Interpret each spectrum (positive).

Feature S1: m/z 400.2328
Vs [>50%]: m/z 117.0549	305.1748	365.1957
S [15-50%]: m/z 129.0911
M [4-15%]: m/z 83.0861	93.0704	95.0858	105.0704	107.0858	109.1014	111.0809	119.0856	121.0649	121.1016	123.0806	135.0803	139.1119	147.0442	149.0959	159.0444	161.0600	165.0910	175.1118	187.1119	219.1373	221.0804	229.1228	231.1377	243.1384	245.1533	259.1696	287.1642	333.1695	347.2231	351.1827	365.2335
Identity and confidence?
C20H34NO7+; most likely C20H30O7 as [M+NH4]+. No structure assigned. Eluted at 8.7 min.
Peak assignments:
  365.1957 = C20H29O6+
  333.1695 = C19H25O5+
  305.1748 = C18H25O4+
  287.1642 = C18H23O3+
  259.1696 = C17H23O2+
  219.1373 = C14H19O2+
  187.1119 = C13H15O+
  175.1118 = C12H15O+
  165.0910 = C10H13O2+
  161.0600 = C10H9O2+
  159.0444 = C10H7O2+
  149.0959 = C10H13O+
  147.0442 = C9H7O2+
  139.1119 = C9H15O+
  135.0803 = C9H11O+
  129.0911 = C7H13O2+
  123.0806 = C8H11O+
  121.1016 = C9H13+
  121.0649 = C8H9O+
  119.0856 = C9H11+
  117.0549 = C5H9O3+
  111.0809 = C7H11O+
  109.1014 = C8H13+
  107.0858 = C8H11+
  105.0704 = C8H9+
  95.0858 = C7H11+
  93.0704 = C7H9+
  83.0861 = C6H11+

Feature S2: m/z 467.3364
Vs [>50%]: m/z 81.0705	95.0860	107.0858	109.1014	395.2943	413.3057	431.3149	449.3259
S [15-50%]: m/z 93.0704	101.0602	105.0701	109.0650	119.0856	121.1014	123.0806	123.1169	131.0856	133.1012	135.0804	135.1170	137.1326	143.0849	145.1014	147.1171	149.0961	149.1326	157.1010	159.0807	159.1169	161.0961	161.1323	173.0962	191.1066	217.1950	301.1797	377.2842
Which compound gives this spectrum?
The ion is C27H47O6+. Eluted at 8.6 min.
Peak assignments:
  449.3259 = C27H45O5+
  431.3149 = C27H43O4+
  413.3057 = C27H41O3+
  395.2943 = C27H39O2+
  377.2842 = C27H37O+
  217.1950 = C16H25+
  191.1066 = C12H15O2+
  173.0962 = C12H13O+
  161.1323 = C12H17+
  161.0961 = C11H13O+
  159.1169 = C12H15+
  159.0807 = C11H11O+
  157.1010 = C12H13+
  149.1326 = C11H17+
  149.0961 = C10H13O+
  147.1171 = C11H15+
  145.1014 = C11H13+
  143.0849 = C11H11+
  137.1326 = C10H17+
  135.1170 = C10H15+
  135.0804 = C9H11O+
  131.0856 = C10H11+
  123.1169 = C9H15+
  123.0806 = C8H11O+
  121.1014 = C9H13+
  119.0856 = C9H11+
  109.1014 = C8H13+
  109.0650 = C7H9O+
  107.0858 = C8H11+
  105.0701 = C8H9+
  101.0602 = C5H9O2+
  95.0860 = C7H11+
  93.0704 = C7H9+
  81.0705 = C6H9+

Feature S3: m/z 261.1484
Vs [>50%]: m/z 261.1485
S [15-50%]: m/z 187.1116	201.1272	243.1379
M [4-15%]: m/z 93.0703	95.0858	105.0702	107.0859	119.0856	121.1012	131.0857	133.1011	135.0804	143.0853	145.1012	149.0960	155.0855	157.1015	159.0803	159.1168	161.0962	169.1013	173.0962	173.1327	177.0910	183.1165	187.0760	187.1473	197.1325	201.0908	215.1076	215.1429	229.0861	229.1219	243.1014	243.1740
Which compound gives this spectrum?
The ion is C16H21O3+. Eluted at 8.7 min.
Peak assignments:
  261.1485 = C16H21O3+ (precursor)
  243.1379 = C16H19O2+
  229.1219 = C15H17O2+
  215.1429 = C15H19O+
  215.1076 = C14H15O2+
  201.1272 = C14H17O+
  201.0908 = C13H13O2+
  197.1325 = C15H17+
  187.1473 = C14H19+
  187.1116 = C13H15O+
  187.0760 = C12H11O2+
  183.1165 = C14H15+
  177.0910 = C11H13O2+
  173.1327 = C13H17+
  173.0962 = C12H13O+
  169.1013 = C13H13+
  161.0962 = C11H13O+
  159.1168 = C12H15+
  159.0803 = C11H11O+
  157.1015 = C12H13+
  155.0855 = C12H11+
  149.0960 = C10H13O+
  145.1012 = C11H13+
  143.0853 = C11H11+
  135.0804 = C9H11O+
  131.0857 = C10H11+
  121.1012 = C9H13+
  119.0856 = C9H11+
  107.0859 = C8H11+
  105.0702 = C8H9+
  95.0858 = C7H11+
  93.0703 = C7H9+

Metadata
Source given for the study: environmental samples
Acquired on: Q Exactive
Preparation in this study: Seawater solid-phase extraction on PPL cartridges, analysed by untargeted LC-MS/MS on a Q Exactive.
Extract: PPL solid-phase extraction
Material: coastal sea water DOM
Dataset: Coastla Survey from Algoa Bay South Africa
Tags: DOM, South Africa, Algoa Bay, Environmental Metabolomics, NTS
